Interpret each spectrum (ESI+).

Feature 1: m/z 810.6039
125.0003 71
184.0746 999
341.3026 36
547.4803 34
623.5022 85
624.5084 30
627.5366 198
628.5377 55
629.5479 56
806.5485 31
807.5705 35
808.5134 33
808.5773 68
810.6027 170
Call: Ion C46H85NO8P+, likely [M+H]+ of C46H84NO8P; structure open. RT 10.4 min.
Peak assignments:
m/z 810.6027 C46H85NO8P+ (precursor)
m/z 629.5479 C41H73O4+
m/z 623.5022 C34H72O7P+
m/z 184.0746 C12H10NO+
m/z 125.0003 C2H6O4P+

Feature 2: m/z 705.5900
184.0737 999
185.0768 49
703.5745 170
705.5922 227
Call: [M+H]+ of SM 34:0;O2, C39H81N2O6P (rule-based lipid annotation). Only the total of carbons and double bonds is known. RT 10.6 min.
Peak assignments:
m/z 705.5922 C39H82N2O6P+ (precursor)
m/z 184.0737 C5H15NO4P+

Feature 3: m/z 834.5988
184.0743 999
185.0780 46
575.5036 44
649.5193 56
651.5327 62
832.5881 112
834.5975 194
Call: phosphatidylcholine; PC 40:6; C48H84NO8P; [M+H]+. Only the total of carbons and double bonds is known. RT 10.7 min.
Peak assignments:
m/z 834.5975 C48H85NO8P+ (precursor)
m/z 575.5036 C37H67O4+

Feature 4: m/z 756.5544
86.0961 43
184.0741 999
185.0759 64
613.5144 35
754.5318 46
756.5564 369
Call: phosphatidylcholine; PC 34:3; C42H78NO8P; [M+H]+. Sum composition; the individual chains are not resolved. RT 9.6 min.
Peak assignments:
m/z 756.5564 C42H79NO8P+ (precursor)
m/z 86.0961 C5H12N+

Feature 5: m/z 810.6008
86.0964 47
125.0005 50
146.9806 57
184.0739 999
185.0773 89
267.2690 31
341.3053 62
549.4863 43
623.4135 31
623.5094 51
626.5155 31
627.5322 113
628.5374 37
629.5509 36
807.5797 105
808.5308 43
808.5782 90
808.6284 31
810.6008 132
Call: Ion C46H85NO8P+, likely [M+H]+ of C46H84NO8P; structure open. RT 9.7 min.
Peak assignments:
m/z 810.6008 C46H85NO8P+ (precursor)
m/z 627.5322 C41H71O4+
m/z 549.4863 C35H65O4+
m/z 341.3053 C21H41O3+
m/z 125.0005 C2H6O4P+
m/z 86.0964 C5H12N+

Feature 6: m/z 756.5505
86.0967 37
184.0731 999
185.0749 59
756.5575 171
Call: [M+H]+ of PC 34:3, C42H78NO8P (rule-based lipid annotation). Only the total of carbons and double bonds is known. RT 8.6 min.
Peak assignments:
m/z 756.5575 C42H79NO8P+ (precursor)
m/z 184.0731 C5H15NO4P+

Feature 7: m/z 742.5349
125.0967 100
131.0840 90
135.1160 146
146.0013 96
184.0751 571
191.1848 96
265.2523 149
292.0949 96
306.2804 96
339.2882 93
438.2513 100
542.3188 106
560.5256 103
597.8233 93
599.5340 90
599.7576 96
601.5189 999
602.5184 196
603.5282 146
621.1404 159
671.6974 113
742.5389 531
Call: Composition C41H77NO8P+; not identified further. Class: Glycerophospholipids. RT 8.6 min.
Peak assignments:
m/z 742.5389 C41H77NO8P+ (precursor)
m/z 601.5189 C39H69O4+
m/z 560.5256 C33H70NO5+
m/z 542.3188 C28H49NO7P+
m/z 339.2882 C21H39O3+
m/z 306.2804 C20H36NO+
m/z 265.2523 C18H33O+
m/z 184.0751 C12H10NO+
m/z 135.1160 C10H15+
m/z 131.0840 C10H11+
m/z 125.0967 C8H13O+

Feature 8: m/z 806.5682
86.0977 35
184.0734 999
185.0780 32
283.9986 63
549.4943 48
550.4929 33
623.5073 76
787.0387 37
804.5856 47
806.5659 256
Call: Fragments are those of a phosphatidylcholine. Mass fits PC 38:6, C46H80NO8P, as [M+H]+. RT 9.7 min.
Peak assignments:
m/z 806.5659 C46H81NO8P+ (precursor)
m/z 184.0734 C5H15NO4P+

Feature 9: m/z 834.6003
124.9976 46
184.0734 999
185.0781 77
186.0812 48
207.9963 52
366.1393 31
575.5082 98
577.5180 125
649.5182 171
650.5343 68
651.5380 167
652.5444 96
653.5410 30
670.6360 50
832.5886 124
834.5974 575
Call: Level 3: PC 40:6 | C48H84NO8P | [M+H]+. Sum composition; the individual chains are not resolved. RT 10.2 min.
Peak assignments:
m/z 834.5974 C48H85NO8P+ (precursor)
m/z 651.5380 C43H71O4+
m/z 577.5180 C37H69O4+
m/z 184.0734 C5H15NO4P+

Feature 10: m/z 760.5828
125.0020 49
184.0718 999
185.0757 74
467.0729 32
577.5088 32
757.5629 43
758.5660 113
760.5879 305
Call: Fragments are those of a phosphatidylcholine. Mass fits PC 34:1, C42H82NO8P, as [M+H]+. RT 8.3 min.
Peak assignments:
m/z 760.5879 C42H83NO8P+ (precursor)
m/z 184.0718 C5H15NO4P+

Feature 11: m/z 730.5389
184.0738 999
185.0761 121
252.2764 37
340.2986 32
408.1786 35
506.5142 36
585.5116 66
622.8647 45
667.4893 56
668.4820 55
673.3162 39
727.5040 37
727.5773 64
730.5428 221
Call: Level 3: PC 32:2 | C40H76NO8P | [M+H]+. Sum composition; the individual chains are not resolved. RT 8.1 min.

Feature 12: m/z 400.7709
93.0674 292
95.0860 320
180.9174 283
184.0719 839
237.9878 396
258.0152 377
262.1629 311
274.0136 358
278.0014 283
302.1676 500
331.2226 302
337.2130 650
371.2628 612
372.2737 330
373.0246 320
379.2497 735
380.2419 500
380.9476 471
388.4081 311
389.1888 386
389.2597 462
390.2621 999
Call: Not annotated. RT 8.6 min.

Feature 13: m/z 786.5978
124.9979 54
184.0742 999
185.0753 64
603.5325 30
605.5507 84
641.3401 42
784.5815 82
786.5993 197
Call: Level 3: PC 36:2 | C44H84NO8P | [M+H]+. Only the total of carbons and double bonds is known. RT 8.6 min.
Peak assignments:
m/z 786.5993 C44H85NO8P+ (precursor)
m/z 605.5507 C39H73O4+

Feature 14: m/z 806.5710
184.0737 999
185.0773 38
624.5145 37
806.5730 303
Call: Lipid: PC 38:6 (C46H80NO8P, [M+H]+). Sum composition; the individual chains are not resolved. RT 10.5 min.
Peak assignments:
m/z 806.5730 C46H81NO8P+ (precursor)
m/z 184.0737 C5H15NO4P+

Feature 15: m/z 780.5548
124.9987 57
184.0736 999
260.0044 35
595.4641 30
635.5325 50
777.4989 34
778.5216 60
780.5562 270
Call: Fragments are those of a phosphatidylcholine. Mass fits PC 36:5, C44H78NO8P, as [M+H]+. Only the total of carbons and double bonds is known. RT 8.9 min.
Peak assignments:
m/z 780.5562 C44H79NO8P+ (precursor)
m/z 184.0736 C5H15NO4P+
m/z 124.9987 C2H6O4P+

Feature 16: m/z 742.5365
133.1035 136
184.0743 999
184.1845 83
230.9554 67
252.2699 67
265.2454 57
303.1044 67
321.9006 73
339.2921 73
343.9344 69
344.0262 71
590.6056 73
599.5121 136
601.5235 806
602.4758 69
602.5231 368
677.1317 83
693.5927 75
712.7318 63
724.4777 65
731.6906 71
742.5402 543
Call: Composition C41H77NO8P+; not identified further. RT 9.3 min.
Peak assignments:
m/z 742.5402 C41H77NO8P+ (precursor)
m/z 602.5231 C35H73NO4P+
m/z 602.4758 C37H64NO5+
m/z 599.5121 C36H72O4P+
m/z 252.2699 C17H34N+

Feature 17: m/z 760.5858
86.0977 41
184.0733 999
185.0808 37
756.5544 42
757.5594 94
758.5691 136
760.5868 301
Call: phosphatidylcholine; PC 34:1; C42H82NO8P; [M+H]+. Only the total of carbons and double bonds is known. RT 8.8 min.
Peak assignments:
m/z 760.5868 C42H83NO8P+ (precursor)
m/z 184.0733 C5H15NO4P+

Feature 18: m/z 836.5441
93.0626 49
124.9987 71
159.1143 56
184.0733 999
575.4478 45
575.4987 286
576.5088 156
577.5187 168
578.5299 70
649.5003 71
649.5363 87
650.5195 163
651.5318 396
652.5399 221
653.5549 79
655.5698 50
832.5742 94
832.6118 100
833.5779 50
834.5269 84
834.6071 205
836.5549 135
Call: Level 3: PS 40:6 | C46H78NO10P | [M+H]+. Only the total of carbons and double bonds is known. RT 10.0 min.
Peak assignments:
m/z 655.5698 C43H75O4+
m/z 649.5363 C40H73O6+
m/z 649.5003 C39H69O7+
m/z 577.5187 C37H69O4+

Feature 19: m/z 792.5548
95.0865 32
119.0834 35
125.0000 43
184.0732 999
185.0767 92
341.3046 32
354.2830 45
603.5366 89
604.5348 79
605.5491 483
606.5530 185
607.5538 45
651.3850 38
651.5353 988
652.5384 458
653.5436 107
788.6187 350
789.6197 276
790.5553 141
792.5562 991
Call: Composition C45H79NO8P+; not identified further. RT 10.8 min.
Peak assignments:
m/z 792.5562 C45H79NO8P+ (precursor)
m/z 651.5353 C43H71O4+
m/z 605.5491 C39H73O4+
m/z 184.0732 C5H15NO4P+
m/z 125.0000 C2H6O4P+

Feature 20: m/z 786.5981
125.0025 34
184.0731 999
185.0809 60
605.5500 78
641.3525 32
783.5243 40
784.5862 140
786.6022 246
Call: Fragments are those of a phosphatidylcholine. Mass fits PC 36:2, C44H84NO8P, as [M+H]+. Only the total of carbons and double bonds is known. RT 8.1 min.
Peak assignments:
m/z 786.6022 C44H85NO8P+ (precursor)
m/z 605.5500 C39H73O4+
m/z 185.0809 C9H13O4+
m/z 184.0731 C5H15NO4P+

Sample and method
MS platform: maXis
Run type: blank
Data set: CalTech murine model autism study
